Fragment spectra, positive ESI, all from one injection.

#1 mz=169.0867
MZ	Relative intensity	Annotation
141.091	100	C8H13O2+
169.086	62	precursor
109.065	41	C7H9O+
123.081	38	C8H11O+
95.086	27	C7H11+
81.071	18	C6H9+
151.076	15	C9H11O2+
111.044	15	C6H7O2+
128.951	14
107.086	10	C8H11+
93.070	10	C7H9+
153.091	10
126.055	9
97.065	9	C6H9O+
95.050	9	C6H7O+
142.094	8
154.050	8
110.060	8
167.070	8
141.055	7	C7H9O3+
125.096	7	C8H13O+
125.060	7	C7H9O2+
Assignment: Composition C9H13O3+; not identified further. (p = 1.00). RT = 234 s

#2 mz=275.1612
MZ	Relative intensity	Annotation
257.150	100	C12H21N2O4+
197.129	52	C10H17N2O2+
183.113	37	C9H15N2O2+
98.061	28	C5H8NO+
132.102	23	C6H14NO2+
243.134	18	C11H19N2O4+
72.081	17	C4H10N+
84.045	15	C4H6NO+
258.153	13
116.071	12	C5H10NO2+
211.108	6	C10H15N2O3+
198.132	5
184.116	5
161.071	4	C9H9N2O+
231.113	4
259.108	4
217.097	3
225.123	3
239.091	3
231.101	3
199.096	3
215.070	3
Assignment: Likely formula C12H22N2O5 ([M+H]+, ion C12H23N2O5+). Class: Carboxylic acids and derivatives. (p = 0.98). RT = 233 s

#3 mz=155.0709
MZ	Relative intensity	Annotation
127.076	100	C7H11O2+
109.065	17	C7H9O+
155.070	16	precursor
81.070	13	C6H9+
85.065	12	C5H9O+
128.079	8
135.081	7
113.964	7
93.070	5	C7H9+
153.091	5
107.086	5
95.050	4	C6H7O+
153.055	3
83.050	3
95.086	2
Assignment: Composition C8H11O3+; not identified further. (p = 1.00). RT = 249 s

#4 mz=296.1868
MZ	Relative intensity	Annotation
296.186	100	precursor
103.039	28	C4H7O3+
279.145	15
294.206	14
89.060	14
131.070	10	C6H11O3+
87.045	9	C4H7O2+
251.150	6
133.086	6
294.169	6
278.138	5
177.112	5
280.118	4
175.096	4	C8H15O4+
147.065	4	C6H11O4+
191.091	4
278.102	4
264.122	4
252.123	3	C13H18NO4+
265.118	3
264.086	3
220.097	3
Assignment: Composition C16H26NO4+; not identified further. (p = 0.91). RT = 232 s

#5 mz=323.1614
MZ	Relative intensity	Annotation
323.160	100	precursor
209.165	41	C12H21N2O+
124.112	34	C8H14N+
321.145	16
114.092	14	C6H12NO+
291.134	13	C15H19N2O4+
98.060	13	C5H8NO+
305.150	12	C16H21N2O4+
306.133	11	C16H20NO5+
321.180	10
96.081	8	C6H10N+
184.133	8	C10H18NO2+
138.055	8	C7H8NO2+
113.108	7	C6H13N2+
304.117	7
210.169	6
293.113	6	C14H17N2O5+
226.192	6
292.116	6
261.124	6	C14H17N2O3+
217.086	6	C13H13O3+
275.103	5	C14H15N2O4+
Assignment: Ion formula probably C16H23N2O5+. (p = 0.81). RT = 232 s

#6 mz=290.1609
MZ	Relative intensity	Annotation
176.092	100	C7H14NO4+
169.086	94	C9H13O3+
86.097	35	C5H12N+
144.066	27	C6H10NO3+
227.128	27	C12H19O4+
127.076	23	C7H11O2+
290.160	19	precursor
116.071	16	C5H10NO2+
101.060	12	C5H9O2+
167.107	11	C10H15O2+
139.112	11	C9H15O+
274.107	9
109.065	9	C7H9O+
170.089	8
245.129	8
111.044	8	C6H7O2+
185.117	8	C10H17O3+
158.081	8	C7H12NO3+
177.096	7
273.134	7	C13H21O6+
288.159	7
84.045	6	C4H6NO+
Assignment: Ion formula probably C13H24NO6+. (p = 0.83). RT = 245 s

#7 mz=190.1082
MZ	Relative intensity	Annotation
173.081	100	C8H13O4+
127.076	74	C7H11O2+
123.044	73	C7H7O2+
155.070	59	C8H11O3+
188.165	52
173.071	35
159.065	31	C7H11O4+
141.055	28	C7H9O3+
113.060	26	C6H9O2+
153.091	22
85.065	18	C5H9O+
149.023	12
188.144	11
145.101	11
171.102	11
95.050	10	C6H7O+
161.096	10
142.159	9
188.107	8
125.096	8
131.086	8
100.113	7
Assignment: Likely formula C8H12O4 ([M+NH4]+, ion C8H16NO4+). (p = 0.92). RT = 235 s.
Chance of each structure for C8H12O4 [M+NH4]+: methyl 5,5-dimethyl-2-oxooxolane-3-carboxylate, COC(=O)C1CC(C)(C)OC1=O 12%; methyl (2R,3R)-2,3-dimethyl-5-oxooxolane-2-carboxylate, COC(=O)C1(C)OC(=O)CC1C 3%; not listed 85%

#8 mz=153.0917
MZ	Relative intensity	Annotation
135.080	100	C9H11O+
153.091	68	precursor
93.070	65	C7H9+
107.086	49	C8H11+
95.050	35	C6H7O+
125.060	25	C7H9O2+
111.081	16	C7H11O+
151.131	14
79.055	14	C6H7+
107.050	11	C7H7O+
113.964	10
136.084	9
97.065	6	C6H9O+
109.065	6	C7H9O+
67.055	6	C5H7+
110.060	6
83.086	5	C6H11+
138.055	5
111.044	5	C6H7O2+
127.076	5	C7H11O2+
94.074	5
151.076	4
Assignment: Composition C9H13O2+; not identified further. (p = 1.00). RT = 245 s

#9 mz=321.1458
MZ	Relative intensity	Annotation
321.145	100	precursor
98.061	36	C5H8NO+
261.124	31	C14H17N2O3+
209.165	23
319.166	16
289.118	15	C15H17N2O4+
303.135	12	C16H19N2O4+
304.118	9	C16H18NO5+
319.132	9
114.092	6	C6H12NO+
319.209	6
291.134	6	C15H19N2O4+
262.107	6	C14H16NO4+
233.128	6	C13H17N2O2+
201.091	5	C13H13O2+
290.102	5	C15H16NO5+
276.122	5	C15H18NO4+
305.151	5
136.076	5	C8H10NO+
189.091	5	C12H13O2+
113.108	5	C6H13N2+
173.096	5	C12H13O+
Assignment: Composition C16H21N2O5+; not identified further. (p = 0.98). RT = 233 s

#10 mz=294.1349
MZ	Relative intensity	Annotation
262.107	100	C14H16NO4+
294.133	85	precursor
264.123	29	C14H18NO4+
292.191	21
292.154	16
263.113	12
234.112	10	C13H16NO3+
202.086	9	C12H12NO2+
276.123	8	C15H18NO4+
232.096	7	C13H14NO3+
261.124	7
230.081	6	C13H12NO3+
204.102	5	C12H14NO2+
124.076	4	C7H10NO+
236.128	4
275.141	4
263.138	4
175.075	4
278.138	4
189.091	4
250.107	4
190.086	4
Assignment: Composition C15H20NO5+; not identified further. (p = 1.00). RT = 244 s

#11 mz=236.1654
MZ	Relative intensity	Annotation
236.164	100	precursor
218.154	17	C14H20NO+
234.149	4
143.034	3
114.092	3	C6H12NO+
203.118	3
219.158	3
234.185	2
206.118	1	C12H16NO2+
152.107	1	C9H14NO+
175.075	1
96.081	1	C6H10N+
204.102	1
59.042	1
189.091	1
159.065	1
105.070	1	C8H9+
194.154	1	C12H20NO+
175.123	1
176.107	1	C11H14NO+
147.080	1	C10H11O+
161.096	1	C11H13O+
Assignment: Likely formula C14H21NO2 ([M+H]+, ion C14H22NO2+). (p = 0.95). RT = 241 s

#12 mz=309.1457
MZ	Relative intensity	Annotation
120.081	100	C8H10N+
166.086	85	C9H12NO2+
309.146	39	precursor
84.045	24	C4H6NO+
307.165	19
144.066	18	C6H10NO3+
292.118	16	C15H18NO5+
167.090	9
232.097	8	C13H14NO3+
246.112	7	C14H16NO3+
186.092	6	C12H12NO+
121.084	6
291.136	6	C15H19N2O4+
131.049	5	C9H7O+
277.118	5	C14H17N2O4+
278.102	4	C14H16NO5+
149.060	4	C9H9O2+
290.103	4
264.123	4
116.071	4
203.107	3
249.124	3
Assignment: Composition C15H21N2O5+; not identified further. Class: Carboxylic acids and derivatives. (p = 1.00). RT = 235 s

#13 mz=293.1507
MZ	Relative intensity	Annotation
293.150	100	precursor
262.107	23	C14H16NO4+
124.076	18	C7H10NO+
122.060	11	C7H8NO+
180.102	9	C10H14NO2+
120.081	9	C8H10N+
248.128	7	C14H18NO3+
276.123	7	C15H18NO4+
260.091	5
234.112	5	C13H16NO3+
235.108	4	C12H15N2O3+
291.170	4
261.123	4	C14H17N2O3+
232.096	4	C13H14NO3+
161.096	4	C11H13O+
291.134	4
275.141	4	C15H19N2O3+
159.081	3	C11H11O+
202.086	3	C12H12NO2+
263.139	3	C14H19N2O3+
189.091	3	C12H13O2+
233.081	3	C13H13O4+
Assignment: Composition C15H21N2O4+; not identified further. (p = 0.99). RT = 250 s

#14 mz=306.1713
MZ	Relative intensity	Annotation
306.170	100	precursor
274.143	17	C16H20NO3+
288.159	10	C17H22NO3+
304.191	6
96.081	5	C6H10N+
247.108	5
304.154	4
256.133	4	C16H18NO2+
246.112	4	C14H16NO3+
289.154	4
228.138	4	C15H18NO+
262.216	4
288.122	4
247.144	3
275.103	3
136.076	3	C8H10NO+
289.120	3
274.107	3
136.062	3	C4H10NO4+
287.140	3
290.102	2
201.091	2	C13H13O2+
Assignment: Composition C17H24NO4+; not identified further. (p = 0.96). RT = 239 s.
Chance of each structure for C17H23NO4 [M+H]+: COC1CC=C2CCN3CCCC4(O)COC(=O)C=C4C23C1 13%; COC1CC=C2CCN3CCCC4(CO)OC(=O)C=C4C23C1 4%; not listed 83%

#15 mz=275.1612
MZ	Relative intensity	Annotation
146.118	100	C7H16NO2+
86.097	88	C5H12N+
84.045	22	C4H6NO+
275.160	21	precursor
258.134	15	C12H20NO5+
130.050	10	C5H8NO3+
212.128	8	C11H18NO3+
147.121	7
198.113	6	C10H16NO3+
184.133	5	C10H18NO2+
87.100	4
175.087	2
Assignment: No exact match. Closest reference: gamma-Glutamylleucine, CC(C)CC(NC(=O)CCC(N)C(=O)O)C(=O)O ([M+H]+ 261.1445), shifted by +14.0157 (+CH2). Formula C12H22N2O5, [M+H]+. Likely change: one more CH2 (methylated form or homolog). RT = 249 s

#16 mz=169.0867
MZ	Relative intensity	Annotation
95.050	100	C6H7O+
109.065	79	C7H9O+
135.081	46
153.091	43
123.081	26	C8H11O+
93.070	25	C7H9+
169.086	21	precursor
107.086	21	C8H11+
111.044	19	C6H7O2+
81.071	18	C6H9+
111.081	15	C7H11O+
125.060	9	C7H9O2+
127.076	9	C7H11O2+
128.951	7
151.076	7	C9H11O2+
110.068	6
79.055	6	C6H7+
83.086	6	C6H11+
137.060	6	C8H9O2+
97.065	6	C6H9O+
96.053	5
140.071	5
Assignment: Composition C9H13O3+; not identified further. (p = 1.00). RT = 246 s

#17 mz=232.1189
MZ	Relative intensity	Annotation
183.065	100	C9H11O4+
155.070	60	C8H11O3+
99.045	51	C5H7O2+
85.029	49	C4H5O2+
215.091	44	C10H15O5+
186.092	37
201.076	36	C9H13O5+
137.060	36	C8H9O2+
165.055	33	C9H9O3+
115.039	26	C5H7O3+
230.175	22
187.112	19
159.080	18
173.096	18
185.096	18
187.076	17
230.154	16
171.080	15
143.086	14
199.087	14
230.117	14
127.075	14	C7H11O2+
Assignment: Likely formula C10H14O5 ([M+NH4]+, ion C10H18NO5+). (p = 0.99). RT = 237 s

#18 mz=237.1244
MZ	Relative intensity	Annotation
120.081	100	C8H10N+
180.102	86	C10H14NO2+
177.102	45	C10H13N2O+
237.122	19	precursor
204.102	16
111.068	11
235.144	10
218.154	10
181.106	9
163.075	8	C10H11O2+
176.107	8	C11H14NO+
121.084	8
203.118	7
178.086	7	C10H12NO2+
177.092	6	C11H13O2+
159.065	6
206.118	5
205.097	5	C11H13N2O2+
219.102	5
179.071	5	C10H11O3+
178.106	4
136.076	4	C8H10NO+
Assignment: Likely formula C12H16N2O3 ([M+H]+, ion C12H17N2O3+). Class: Carboxylic acids and derivatives. (p = 0.94). RT = 246 s.
Chance of each structure for C12H16N2O3 [M+H]+: methyl (2S)-2-[(2-aminoacetyl)amino]-3-phenylpropanoate, COC(=O)C(Cc1ccccc1)NC(=O)CN 53%; not listed 47%

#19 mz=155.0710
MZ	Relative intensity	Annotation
95.050	100	C6H7O+
155.070	53	precursor
85.065	41	C5H9O+
127.076	36	C7H11O2+
113.964	32
107.050	25	C7H7O+
153.055	21
67.055	18	C5H7+
123.044	18	C7H7O2+
153.139	12
113.060	11	C6H9O2+
109.065	11	C7H9O+
72.938	9
93.070	8	C7H9+
109.102	8
153.091	8
137.060	7	C8H9O2+
95.086	7
96.053	7
141.055	6	C7H9O3+
111.081	6	C7H11O+
125.060	6	C7H9O2+
Assignment: Composition C8H11O3+; not identified further. (p = 1.00). RT = 244 s

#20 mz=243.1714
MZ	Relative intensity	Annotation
130.086	100	C6H12NO2+
86.097	22	C5H12N+
243.170	17	precursor
70.066	8	C4H8N+
131.090	6
Assignment: Likely formula C12H22N2O3 ([M+H]+, ion C12H23N2O3+). Class: Carboxylic acids and derivatives. (p = 0.97). RT = 244 s

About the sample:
Listed for the study as a whole: Synechococcus, environmental samples
Acquired on: Q Exactive HF-X
Preparation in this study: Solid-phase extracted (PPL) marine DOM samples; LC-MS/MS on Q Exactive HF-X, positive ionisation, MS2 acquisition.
Run details: method: positive mode, MS2, Q Exactive HF-X
Dataset: DOM Interlab-LCMS 2021 - lab 18
